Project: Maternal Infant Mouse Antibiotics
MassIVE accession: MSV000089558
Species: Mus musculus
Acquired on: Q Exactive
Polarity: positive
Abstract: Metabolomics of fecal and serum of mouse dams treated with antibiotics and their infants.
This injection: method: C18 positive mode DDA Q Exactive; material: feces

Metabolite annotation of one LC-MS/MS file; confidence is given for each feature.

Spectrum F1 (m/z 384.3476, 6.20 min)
strong (>30%): 69.0703 [C5H9+] 81.0702 [C6H9+] 83.0858 [C6H11+] 95.0857 [C7H11+] 109.1014 [C8H13+] 123.1170 [C9H15+] 349.3107 [C23H41O2+ (H2O + NH3 lost)]
medium (5-30%): 55.0548 [C4H7+] 57.0705 [C4H9+] 67.0547 [C5H7+] 71.0859 [C5H11+] 85.0650 [C5H9O+] 97.0650 [C6H9O+] 97.1014 [C7H13+] 107.0858 [C8H11+] 111.1170 [C8H15+] 119.0858 [C9H11+] 121.1014 [C9H13+] 125.0963 [C8H13O+] 127.1120 [C8H15O+] 135.1170 [C10H15+] 137.1327 [C10H17+] 149.1328 [C11H17+] 151.1484 [C11H19+] 191.1798 [C14H23+] 270.2431 [C16H32NO2+] 309.2794 [C20H37O2+ (C3H9NO lost)] 350.3141
Interpretation: Likely formula C23H42O3 ([M+NH4]+, ion C23H46NO3+).

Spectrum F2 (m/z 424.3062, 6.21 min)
strong (>30%): 149.0236 [C8H5O3+]
medium (5-30%): 57.0705 [C4H9+] 69.0703 [C5H9+] 71.0859 [C5H11+] 87.0442 [C4H7O2+] 89.0599 111.1170 [C8H15+] 129.1276 [C8H17O+] 150.0269 167.0342 [C8H7O4+] 175.0968 [C8H15O4+]
weak (<5%): 109.1014 [C8H13+]
Interpretation: Likely formula C24H38O5 ([M+NH4]+, ion C24H42NO5+).

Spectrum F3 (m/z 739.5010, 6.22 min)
strong (>30%): 86.0966 [C5H12N+] 120.0810 [C8H10N+]
medium (5-30%): 69.0703 [C5H9+] 89.0598 116.0708 [C5H10NO2+] 263.1394 [C14H19N2O3+]
weak (<5%): 59.0497 [C3H7O+] 87.0999 233.1652 [C14H21N2O+] 459.3587 [C28H47N2O3+]
Interpretation: Likely formula C42H66N4O7 ([M+H]+, ion C42H67N4O7+).
Candidates for C42H66N4O7 [M+H]+, with the chance of each: CCCCCC=CCC=CCCCCCCCC(=O)NC(C(=O)NC(C(=O)NC(Cc1ccccc1)C(=O)N1CCCC1C(=O)O)C(C)CC)C(C)O (in silico) 18%; something else 82%

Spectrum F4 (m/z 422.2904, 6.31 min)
strong (>30%): 149.0236 [C8H5O3+]
medium (5-30%): 57.0704 [C4H9+] 69.0703 [C5H9+] 71.0859 [C5H11+] 73.0288 [C3H5O2+] 99.0806 [C6H11O+] 109.1014 [C8H13+] 113.0962 [C7H13O+] 127.1119 [C8H15O+] 167.0341 [C8H7O4+]
weak (<5%): 85.1014 [C6H13+]
Interpretation: Ion formula probably C24H40NO5+.

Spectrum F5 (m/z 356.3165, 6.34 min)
strong (>30%): 57.0704 [C4H9+] 69.0703 [C5H9+] 81.0701 [C6H9+] 83.0858 [C6H11+] 95.0857 [C7H11+] 97.1013 [C7H13+] 109.1014 [C8H13+] 121.1014 [C9H13+] 135.1170 [C10H15+] 310.3108 [C20H40NO+ (CH2O2 lost)] 321.2792 [C21H37O2+ (H2O + NH3 lost)]
medium (5-30%): 55.0548 [C4H7+] 67.0546 [C5H7+] 71.0859 [C5H11+] 93.0700 [C7H9+] 97.0650 [C6H9O+] 100.0757 [C5H10NO+] 107.0857 [C8H11+] 111.0805 [C7H11O+] 111.1170 [C8H15+] 123.1170 [C9H15+] 149.1327 [C11H17+] 185.1538 [C11H21O2+] 275.2737 [C20H35+ (CH7NO3 lost)] 293.2842 [C20H37O+ (CH5NO2 lost)] 311.3141 322.2825 339.2891 [C21H39O3+ (NH3 lost)]
Interpretation: Likely formula C21H41NO3 ([M+H]+, ion C21H42NO3+).
